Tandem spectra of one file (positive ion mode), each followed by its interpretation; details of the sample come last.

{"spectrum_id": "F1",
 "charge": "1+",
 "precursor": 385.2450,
 "msms": [[127.086, 34, "C6H11N2O+"], [152.052, 4], [155.082, 33, "C7H11N2O2+"], [170.137, 4], [199.173, 3], [211.149, 3], [215.138, 100, "C10H19N2O3+"], [216.146, 6], [234.166, 3], [240.932, 4], [272.160, 15, "C12H22N3O4+"], [324.194, 5, "C16H26N3O4+ loss of C2H7NO"], [385.240, 3, "C18H33N4O5+ (precursor)"]]}
Assignment: Ion C18H33N4O5+, likely [M+H]+ of C18H32N4O5; structure open. RT 8.5 min.
Chance of each structure for C18H32N4O5 [M+H]+: CCC(C)C(N)C(=O)NCC(=O)N1CCCC1C(=O)NC(C(=O)O)C(C)C (in silico) (0.11); CC(C)CC(N)C(=O)NCC(=O)N1CCCC1C(=O)NC(C(=O)O)C(C)C (in silico) (0.11); not listed (0.78)

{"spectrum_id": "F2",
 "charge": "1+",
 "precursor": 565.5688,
 "msms": [[103.038, 4], [110.032, 3], [111.076, 3], [136.083, 4], [151.148, 3], [176.110, 4], [177.063, 3], [187.058, 4], [201.024, 5], [235.130, 4], [241.213, 3], [281.307, 6], [282.281, 100, "C18H36NO+"], [283.281, 16], [299.305, 25, "C18H39N2O+"], [301.973, 3], [309.325, 18, "C20H41N2+"], [310.309, 68, "C20H40NO+"], [311.309, 11, "C19H39N2O+"], [312.318, 3], [327.334, 17, "C20H43N2O+"], [328.336, 5], [337.204, 3], [366.707, 4], [377.270, 4], [380.313, 3], [449.190, 3], [462.288, 4], [475.189, 4], [483.307, 4], [519.310, 4], [563.296, 5], [565.567, 4, "C36H73N2O2+ (precursor)"]]}
Assignment: Ion C36H73N2O2+, likely [M+H]+ of C36H72N2O2; structure open. RT 12.3 min.
Chance of each structure for C36H72N2O2 [M+H]+: N-[2-(hexadecanoylamino)ethyl]octadecanamide, CCCCCCCCCCCCCCCCCC(=O)NCCNC(=O)CCCCCCCCCCCCCCC (0.56); not listed (0.44)

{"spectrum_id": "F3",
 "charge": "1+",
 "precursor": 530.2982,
 "msms": [[120.080, 8, "C8H10N+"], [127.087, 28, "C6H11N2O+"], [128.091, 4], [155.082, 41, "C7H11N2O2+"], [156.088, 4], [183.148, 6, "C10H19N2O+"], [217.137, 8], [229.155, 100, "C11H21N2O3+"], [230.159, 12], [245.128, 5, "C14H17N2O2+"], [284.135, 8, "C11H18N5O4+"], [302.149, 5], [376.230, 5], [377.241, 4]]}
Assignment: Ion C27H40N5O6+, likely [M+H]+ of C27H39N5O6; structure open. RT 8.9 min.
Chance of each structure for C27H39N5O6 [M+H]+: CCC(C)C(NC(=O)C1CCCN1C(=O)C(Cc1ccccc1)NC(=O)C1CCCN1C(=O)CN)C(=O)O (0.49); CC(C)CC(NC(=O)C1CCCN1C(=O)C(Cc1ccccc1)NC(=O)C1CCCN1C(=O)CN)C(=O)O (0.21); not listed (0.30)

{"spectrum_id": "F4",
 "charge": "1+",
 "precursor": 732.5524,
 "msms": [[97.066, 8, "C6H9O+"], [100.124, 8], [112.088, 8], [115.075, 7, "C6H11O2+"], [117.090, 14, "C6H13O2+"], [125.025, 6, "C6H5O3+"], [138.979, 7, "C2H4O5P+"], [149.110, 7], [167.142, 8, "C11H19O+"], [188.055, 7, "C7H10NO5+"], [191.104, 6, "C12H15O2+"], [197.189, 8, "C13H25O+"], [211.209, 9], [233.174, 6, "C12H25O4+"], [250.141, 7], [272.011, 6], [280.248, 9], [299.163, 7], [309.131, 7], [322.234, 6], [337.248, 10, "C17H38O4P+"], [344.970, 6], [350.227, 7], [367.212, 7], [373.168, 6], [378.028, 6], [383.144, 6], [387.257, 8], [420.204, 6], [421.247, 7], [589.520, 20, "C38H69O4+"], [590.524, 7], [591.535, 100, "C38H71O4+"], [592.530, 27, "C37H70NO4+"], [593.533, 13], [732.554, 7, "C40H79NO8P+ (precursor)"]]}
Assignment: phosphatidylethanolamine; PE 35:1; C40H78NO8P; [M+H]+. RT 19.4 min.

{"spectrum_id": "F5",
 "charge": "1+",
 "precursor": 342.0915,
 "msms": [[148.047, 7, "C5H7N3NaO+"], [162.068, 6], [176.043, 5, "C6H7N3NaO2+"], [183.042, 10], [184.047, 16], [190.053, 4], [200.045, 5], [202.059, 6, "C8H9N3NaO2+"], [214.061, 4], [218.052, 23, "C8H9N3NaO3+"], [219.056, 3], [232.069, 47, "C9H11N3NaO3+"], [233.071, 4], [234.049, 5], [248.066, 4], [249.073, 31, "C8H13N2O7+ loss of C3H4NNaO"], [250.077, 18], [251.078, 4], [265.034, 15, "C10H10NaO7+ loss of CH7N3O"], [276.057, 15], [281.069, 3], [282.057, 4], [283.042, 100, "C10H12NaO8+ loss of CH5N3"], [284.048, 11], [285.044, 5], [301.051, 5], [306.070, 13], [324.080, 89, "C11H15N3NaO7+ loss of H2O"], [325.076, 11], [326.079, 4], [342.090, 47, "C11H17N3NaO8+ (precursor)"]]}
Assignment: Ion C11H17N3NaO8+, likely [M+Na]+ of C11H17N3O8; structure open. RT 1.1 min.
Chance of each structure for C11H17N3O8 [M+Na]+: Tetrodotoxin, N=C1NC(O)C2C3OC4(O)OC(C(O)C2(N1)C4O)C3(O)CO (0.36); NC1=NC(O)C2C3OC4(O)OC(C3O)C(O)C2(N1)C4(O)CO (0.05); not listed (0.59)

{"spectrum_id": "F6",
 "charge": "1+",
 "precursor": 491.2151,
 "msms": [[101.024, 12, "C4H5O3+"], [110.072, 7, "C5H8N3+"], [136.036, 7], [137.047, 4, "C5H5N4O+"], [152.058, 4], [153.064, 6], [154.061, 7, "C6H8N3O2+"], [157.062, 16, "C6H9N2O3+"], [164.031, 9, "C3H6N3O5+"], [171.076, 14, "C7H11N2O3+"], [176.034, 6, "C9H6NO3+"], [176.999, 4], [181.063, 7], [181.091, 6], [182.044, 95, "C8H8NO4+"], [183.056, 7], [183.149, 5, "C10H19N2O+"], [199.069, 13], [200.080, 6], [229.155, 100, "C11H21N2O3+"], [230.160, 22], [240.148, 6, "C15H18N3+"], [244.130, 5, "C10H18N3O4+"], [245.098, 4], [246.048, 5], [262.884, 5], [263.069, 14], [264.077, 6], [312.193, 5], [318.845, 7], [320.066, 5], [363.200, 7], [409.203, 12], [410.194, 6], [427.215, 7], [432.211, 6]]}
Assignment: Ion C20H35N4O8S+, likely [M+H]+ of C20H34N4O8S; structure open. RT 8.4 min.

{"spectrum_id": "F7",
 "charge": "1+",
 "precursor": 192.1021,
 "msms": [[105.065, 2], [106.064, 5, "C7H8N+ loss of C4H6O2"], [107.050, 4, "C7H7O+ loss of C4H7NO"], [107.073, 3], [108.080, 13, "C7H10N+ loss of C4H4O2"], [110.058, 2], [111.066, 3], [116.004, 2], [122.066, 3], [126.080, 3], [131.074, 2], [132.082, 6, "C9H10N+ loss of C2H4O2"], [133.071, 2], [134.061, 20, "C8H8NO+ loss of C3H6O"], [135.047, 8], [139.060, 3], [146.054, 2], [148.065, 3], [148.083, 2], [149.081, 4], [150.091, 58, "C9H12NO+ loss of C2H2O"], [151.026, 6], [151.097, 3], [153.020, 3], [164.071, 19, "C9H10NO2+ loss of C2H4"], [165.073, 2], [167.053, 2], [169.038, 8], [170.037, 3], [171.031, 2], [174.089, 5], [181.030, 2], [181.075, 15], [183.077, 2], [190.098, 5], [192.102, 100]]}
Assignment: Composition C11H14NO2+; not identified further. RT 9.3 min.

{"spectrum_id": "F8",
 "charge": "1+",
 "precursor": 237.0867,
 "msms": [[99.006, 5, "C4H3O3+"], [117.058, 5], [118.065, 79, "C8H8N+"], [119.069, 17], [120.044, 21, "C7H6NO+"], [121.050, 17, "C4H9O4+"], [128.049, 5, "C9H6N+"], [130.067, 4], [132.047, 16], [133.048, 4], [136.077, 25, "C8H10NO+"], [142.090, 6], [146.061, 100, "C9H8NO+ loss of C2H5NO3"], [147.066, 4], [148.040, 11, "C8H6NO2+ loss of C3H7NO2"], [149.058, 5, "C9H9O2+ loss of C2H4N2O2"], [150.058, 5], [156.037, 5], [156.097, 4], [165.137, 6], [168.923, 5], [173.042, 4], [174.053, 39, "C10H8NO2+ loss of CH5NO2"], [175.066, 6], [177.058, 13], [179.114, 8], [185.950, 4], [193.069, 7], [225.137, 4]]}
Assignment: [M+H]+ of C11H12N2O4: Formylkynurenine, NC(CC(=O)c1ccccc1NC=O)C(=O)O. RT 8.3 min.
Chance of each structure for C11H12N2O4 [M+H]+: Formylkynurenine, NC(CC(=O)c1ccccc1NC=O)C(=O)O (0.94); not listed (0.06)

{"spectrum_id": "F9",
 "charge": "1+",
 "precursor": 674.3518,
 "msms": [[130.048, 4], [143.116, 4], [147.075, 9], [152.055, 7, "C4H10NO5+"], [227.103, 6], [233.129, 18, "C13H17N2O2+"], [244.130, 100], [245.131, 13], [261.127, 7, "C19H17O+"], [268.168, 4], [408.192, 3], [504.243, 17], [505.245, 8]]}
Assignment: Ion C32H48N7O9+, likely [M+H]+ of C32H47N7O9; structure open. RT 8.4 min.
Chance of each structure for C32H47N7O9 [M+H]+: CC(N)C(=O)NC(C(=O)N1CCCC1C(=O)NC(Cc1ccc(O)cc1)C(=O)N1CCCC1C(=O)NC(CCC(N)=O)C(=O)O)C(C)C (0.51); not listed (0.49)

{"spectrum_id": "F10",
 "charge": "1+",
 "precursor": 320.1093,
 "msms": [[142.063, 2], [149.064, 2], [162.067, 5, "C8H8N3O+"], [164.039, 2], [178.063, 5], [256.091, 3, "C10H14N3O5+ loss of CH2O2 + H2O"], [274.109, 2], [284.084, 7], [302.098, 58, "C11H16N3O7+ loss of H2O"], [303.100, 8], [320.111, 100, "C11H18N3O8+ (precursor)"]]}
Assignment: C11H17N3O8, [M+H]+: Tetrodotoxin or an isomer (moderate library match). NC1=NC(O)C2C3OC4(O)OC(C(O)C2(N1)C4O)C3(O)CO. RT 1.7 min.

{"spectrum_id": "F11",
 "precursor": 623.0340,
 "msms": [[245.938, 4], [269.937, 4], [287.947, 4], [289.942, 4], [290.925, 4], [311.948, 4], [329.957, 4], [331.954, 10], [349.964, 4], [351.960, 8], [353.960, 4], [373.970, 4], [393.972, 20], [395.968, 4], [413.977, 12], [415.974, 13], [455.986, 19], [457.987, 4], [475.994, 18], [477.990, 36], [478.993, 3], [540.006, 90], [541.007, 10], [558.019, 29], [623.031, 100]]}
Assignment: No annotation. RT 9.0 min.

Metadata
MS platform: maXis
Run type: standard
Material: tetrodotoxin
Study: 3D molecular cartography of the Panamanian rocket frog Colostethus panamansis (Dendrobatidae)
